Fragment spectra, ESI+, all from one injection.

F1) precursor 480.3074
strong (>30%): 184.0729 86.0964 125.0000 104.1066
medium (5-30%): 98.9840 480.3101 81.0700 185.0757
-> LPC 15:1, C23H46NO7P, [M+H]+; lysophosphatidylcholine by its class-specific fragments. Retention 194 s.
Peak assignments: 480.3101: C23H47NO7P+ precursor | 184.0729: C5H15NO4P+ | 125.0000: C2H6O4P+ | 104.1066: C5H14NO+ | 98.9840: H4O4P+ | 86.0964: C5H12N+ | 81.0700: C6H9+

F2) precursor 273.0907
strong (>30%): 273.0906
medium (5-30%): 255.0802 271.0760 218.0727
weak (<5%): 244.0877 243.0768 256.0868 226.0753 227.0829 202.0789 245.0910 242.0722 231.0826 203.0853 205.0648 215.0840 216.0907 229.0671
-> Ion formula C19H13O2+; adduct and structure open. Estimated probability 1.00. Retention 182 s.
Peak assignments: 273.0906: C19H13O2+ precursor | 256.0868: C19H12O+• | 255.0802: C19H11O+ (H2O lost) | 244.0877: C18H12O+• | 242.0722: C18H10O+• | 218.0727: C16H10O+• | 215.0840: C17H11+ (C2H2O2 lost) | 205.0648: C15H9O+ (C4H4O lost) | 203.0853: C16H11+ (C3H2O2 lost) | 202.0789: C16H10+•

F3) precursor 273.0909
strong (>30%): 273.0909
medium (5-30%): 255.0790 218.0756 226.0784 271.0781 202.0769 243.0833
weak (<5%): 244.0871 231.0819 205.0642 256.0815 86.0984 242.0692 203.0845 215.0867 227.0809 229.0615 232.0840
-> Not annotated. Retention 184 s.

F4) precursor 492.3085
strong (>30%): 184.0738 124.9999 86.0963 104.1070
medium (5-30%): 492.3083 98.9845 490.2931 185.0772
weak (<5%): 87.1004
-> Lipid: LPC 16:2 (C24H46NO7P, [M+H]+). Retention 187 s.
Peak assignments: 492.3083: C24H47NO7P+ precursor | 184.0738: C5H15NO4P+ | 124.9999: C2H6O4P+ | 104.1070: C5H14NO+ | 98.9845: H4O4P+ | 86.0963: C5H12N+

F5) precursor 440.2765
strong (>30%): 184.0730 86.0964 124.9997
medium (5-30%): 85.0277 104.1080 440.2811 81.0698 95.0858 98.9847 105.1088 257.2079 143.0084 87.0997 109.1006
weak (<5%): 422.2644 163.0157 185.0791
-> Level 3: LPC 12:0 | C20H42NO7P | [M+H]+. Retention 181 s.
Peak assignments: 440.2811: C20H43NO7P+ precursor | 422.2644: C20H41NO6P+ (H2O lost) | 184.0730: C5H15NO4P+ | 163.0157: C5H8O4P+ | 124.9997: C2H6O4P+ | 109.1006: C8H13+ | 98.9847: H4O4P+ | 95.0858: C7H11+ | 86.0964: C5H12N+ | 85.0277: C4H5O2+ | 81.0698: C6H9+

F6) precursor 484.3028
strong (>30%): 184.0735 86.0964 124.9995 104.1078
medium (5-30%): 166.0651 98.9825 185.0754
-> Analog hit: PC 16:0 | [M+H]+ | delta -26.0157 | -C2H2. (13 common, 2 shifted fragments) That gives C22H46NO8P ([M+H]+). Probably C2H2 fewer; the site is not known. The scaffold is a hypothesis. Retention 173 s.
Peak assignments: 184.0735: C5H15NO4P+ | 166.0651: C12H8N+ | 124.9995: C2H6O4P+ | 104.1078: C5H14NO+ | 86.0964: C5H12N+

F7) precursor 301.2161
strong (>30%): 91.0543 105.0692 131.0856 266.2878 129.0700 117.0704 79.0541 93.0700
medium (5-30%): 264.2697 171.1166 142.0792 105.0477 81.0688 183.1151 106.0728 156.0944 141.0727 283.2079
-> Ion formula C20H29O2+; adduct and structure open. Estimated probability 1.00. Retention 170 s.
Peak assignments: 171.1166: C13H15+ (C7H14O2 lost) | 131.0856: C10H11+ (C10H18O2 lost) | 129.0700: C10H9+ (C10H20O2 lost) | 117.0704: C9H9+ (C11H20O2 lost) | 105.0692: C8H9+ (C12H20O2 lost) | 93.0700: C7H9+ | 91.0543: C7H7+ | 81.0688: C6H9+ | 79.0541: C6H7+
Ranked candidates: 0.17 Etynodiol, C#CC1(O)CCC2C3CCC4=CC(O)CCC4C3CCC21C as [M+H]+ | 0.07 CCCCCC(O)C=CC=CCC=CC=CC1CCCC(=O)O1 as [M+H-H2O]+ | 0.76 none of these

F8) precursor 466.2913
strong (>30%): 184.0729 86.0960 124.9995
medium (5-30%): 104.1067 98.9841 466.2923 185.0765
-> Level 3: LPC 14:1 | C22H44NO7P | [M+H]+. Retention 189 s.
Peak assignments: 466.2923: C22H45NO7P+ precursor | 184.0729: C5H15NO4P+ | 124.9995: C2H6O4P+ | 104.1067: C5H14NO+ | 98.9841: H4O4P+ | 86.0960: C5H12N+

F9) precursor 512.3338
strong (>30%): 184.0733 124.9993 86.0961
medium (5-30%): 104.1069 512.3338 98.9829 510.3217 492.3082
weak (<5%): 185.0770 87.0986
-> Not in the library, but it fragments like PC 16:0 offset by +2.0157 = +H2. 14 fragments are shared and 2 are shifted. So [M+H]+ of C24H50NO8P. Most simply two more hydrogens (a reduced form), position undetermined. Retention 182 s.
Peak assignments: 512.3338: C24H51NO8P+ precursor | 184.0733: C5H15NO4P+ | 124.9993: C2H6O4P+ | 104.1069: C5H14NO+ | 86.0961: C5H12N+

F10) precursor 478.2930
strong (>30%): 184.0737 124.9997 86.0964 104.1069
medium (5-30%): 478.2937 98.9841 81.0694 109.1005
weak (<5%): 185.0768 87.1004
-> LPC 15:2, C23H44NO7P, [M+H]+; lysophosphatidylcholine by its class-specific fragments. Double-bond position and branching are not determined. Retention 182 s.
Peak assignments: 478.2937: C23H45NO7P+ precursor | 184.0737: C5H15NO4P+ | 124.9997: C2H6O4P+ | 109.1005: C8H13+ | 104.1069: C5H14NO+ | 98.9841: H4O4P+ | 86.0964: C5H12N+ | 81.0694: C6H9+

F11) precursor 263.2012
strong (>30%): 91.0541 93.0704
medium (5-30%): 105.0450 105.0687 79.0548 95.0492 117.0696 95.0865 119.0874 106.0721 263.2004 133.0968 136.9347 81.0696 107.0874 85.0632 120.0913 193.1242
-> Ion formula C17H27O2+; adduct and structure open. Estimated probability 1.00. Retention 200 s.
Peak assignments: 263.2004: C17H27O2+ precursor | 117.0696: C9H9+ (C8H18O2 lost) | 95.0865: C7H11+ (C10H16O2 lost) | 95.0492: C6H7O+ (C11H20O lost) | 93.0704: C7H9+ (C10H18O2 lost) | 91.0541: C7H7+ (C10H20O2 lost) | 81.0696: C6H9+ (C11H18O2 lost) | 79.0548: C6H7+ (C11H20O2 lost)

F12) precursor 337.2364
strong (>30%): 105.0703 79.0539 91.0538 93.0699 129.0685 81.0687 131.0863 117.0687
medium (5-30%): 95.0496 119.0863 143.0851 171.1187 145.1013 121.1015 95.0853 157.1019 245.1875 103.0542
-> Ion formula C20H33O4+; adduct and structure open. Estimated probability 1.00. Retention 176 s.
Peak assignments: 157.1019: C12H13+ (C8H20O4 lost) | 145.1013: C11H13+ (C9H20O4 lost) | 143.0851: C11H11+ (C9H22O4 lost) | 131.0863: C10H11+ | 121.1015: C9H13+ | 119.0863: C9H11+ | 117.0687: C9H9+ | 105.0703: C8H9+ | 103.0542: C8H7+ | 95.0853: C7H11+ | 95.0496: C6H7O+ | 93.0699: C7H9+ | 91.0538: C7H7+ | 79.0539: C6H7+

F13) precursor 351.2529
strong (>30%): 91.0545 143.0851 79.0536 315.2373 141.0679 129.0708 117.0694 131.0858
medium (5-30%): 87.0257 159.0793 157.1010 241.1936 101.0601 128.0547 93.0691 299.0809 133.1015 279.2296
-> Ion formula C21H35O4+; adduct and structure open. Estimated probability 0.99. Retention 184 s.
Peak assignments: 241.1936: C18H25+ (C3H10O4 lost) | 159.0793: C11H11O+ (C10H24O3 lost) | 157.1010: C12H13+ (C9H22O4 lost) | 143.0851: C11H11+ | 133.1015: C10H13+ | 131.0858: C10H11+ | 117.0694: C9H9+ | 101.0601: C5H9O2+ | 93.0691: C7H9+ | 91.0545: C7H7+ | 79.0536: C6H7+
Ranked candidates: 0.08 Carboprostacyclin, CCCCCC(O)C=CC1C(O)CC2CC(=CCCCC(=O)O)CC21 as [M+H]+ | 0.07 CCCCCC(O)C=CC1C(O)CC(O)C1CC=CCCCC(=O)OC as [M+H-H2O]+ | 0.06 CCCCCC(O)C=CC1CCC(O)C1CC#CCCCC(=O)OC as [M+H]+ | 0.04 Carboprost, CCCCCC(C)(O)C=CC1C(O)CC(O)C1CC=CCCCC(=O)O as [M+H-H2O]+ | 0.75 none of these

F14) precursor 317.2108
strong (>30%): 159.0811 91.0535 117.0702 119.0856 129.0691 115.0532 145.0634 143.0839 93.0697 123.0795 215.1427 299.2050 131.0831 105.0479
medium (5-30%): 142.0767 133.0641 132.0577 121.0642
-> Ion formula C20H29O3+; adduct and structure open. Estimated probability 1.00. Retention 187 s.
Peak assignments: 215.1427: C15H19O+ (C5H10O2 lost) | 159.0811: C11H11O+ (C9H18O2 lost) | 142.0767: C11H10+• | 133.0641: C9H9O+ (C11H20O2 lost) | 132.0577: C9H8O+• | 129.0691: C10H9+ (C10H20O3 lost) | 123.0795: C8H11O+ (C12H18O2 lost) | 121.0642: C8H9O+ (C12H20O2 lost) | 119.0856: C9H11+ (C11H18O3 lost) | 117.0702: C9H9+ | 115.0532: C9H7+ | 93.0697: C7H9+ | 91.0535: C7H7+
Ranked candidates: 0.40 15-deoxy-PGJ2, CCCCCC=CC=C1C(=O)C=CC1CC=CCCCC(=O)O as [M+H]+ | 0.28 Prostaglandin J2, CCCCCC(O)C=CC1C(=O)C=CC1CC=CCCCC(=O)O as [M+H-H2O]+ | 0.07 15-deoxy-Delta(12,14)-prostaglandin A2, CCCCCC=CC=C1C=CC(=O)C1CC=CCCCC(=O)O as [M+H]+ | 0.25 none of these

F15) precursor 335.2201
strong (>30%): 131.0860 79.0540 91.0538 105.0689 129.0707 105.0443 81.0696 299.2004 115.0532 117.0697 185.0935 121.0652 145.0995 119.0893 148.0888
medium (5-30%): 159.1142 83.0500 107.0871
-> Ion formula C20H31O4+; adduct and structure open. Estimated probability 1.00. Retention 192 s.
Peak assignments: 299.2004: C20H27O2+ (2 H2O lost) | 148.0888: C10H12O+• | 131.0860: C10H11+ | 129.0707: C10H9+ | 121.0652: C8H9O+ | 117.0697: C9H9+ | 115.0532: C9H7+ | 105.0689: C8H9+ | 91.0538: C7H7+ | 83.0500: C5H7O+ | 81.0696: C6H9+ | 79.0540: C6H7+
Ranked candidates: 0.30 Prostaglandin E2, CCCCCC(O)C=CC1C(O)CC(=O)C1CC=CCCCC(=O)O as [M+H-H2O]+ | 0.05 delta-12-PGJ2 (LMFA03010020), CCCCCC(O)CC=C1C(=O)C=CC1CC=CCCCC(=O)O as [M+H]+ | 0.03 Prostaglandin H2, CCCCCC(O)C=CC1C2CC(OO2)C1CC=CCCCC(=O)O as [M+H-H2O]+ | 0.62 none of these

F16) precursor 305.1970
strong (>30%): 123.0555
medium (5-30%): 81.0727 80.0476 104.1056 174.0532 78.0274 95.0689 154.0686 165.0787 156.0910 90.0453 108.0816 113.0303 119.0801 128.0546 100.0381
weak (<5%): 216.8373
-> Unassigned. Retention 165 s.

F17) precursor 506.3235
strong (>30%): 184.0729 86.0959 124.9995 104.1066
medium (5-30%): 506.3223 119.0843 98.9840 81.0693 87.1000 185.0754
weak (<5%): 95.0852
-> lysophosphatidylcholine; LPC 17:2; C25H48NO7P; [M+H]+. Retention 194 s.
Peak assignments: 506.3223: C25H49NO7P+ precursor | 184.0729: C5H15NO4P+ | 124.9995: C2H6O4P+ | 104.1066: C5H14NO+ | 98.9840: H4O4P+ | 95.0852: C7H11+ | 86.0959: C5H12N+ | 81.0693: C6H9+

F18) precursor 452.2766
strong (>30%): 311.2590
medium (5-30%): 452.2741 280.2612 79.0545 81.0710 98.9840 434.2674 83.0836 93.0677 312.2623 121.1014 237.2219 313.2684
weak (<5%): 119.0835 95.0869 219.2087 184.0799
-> LPE 16:1, C21H42NO7P, [M+H]+; lysophosphatidylethanolamine by its class-specific fragments. Retention 197 s.
Peak assignments: 452.2741: C21H43NO7P+ precursor | 434.2674: C21H41NO6P+ (H2O lost) | 311.2590: C19H35O3+ (C2H8NO4P lost) | 237.2219: C16H29O+ | 121.1014: C9H13+ | 98.9840: H4O4P+ | 79.0545: C6H7+

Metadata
Organism or sample type: Mus musculus
Acquired on: maXis
Data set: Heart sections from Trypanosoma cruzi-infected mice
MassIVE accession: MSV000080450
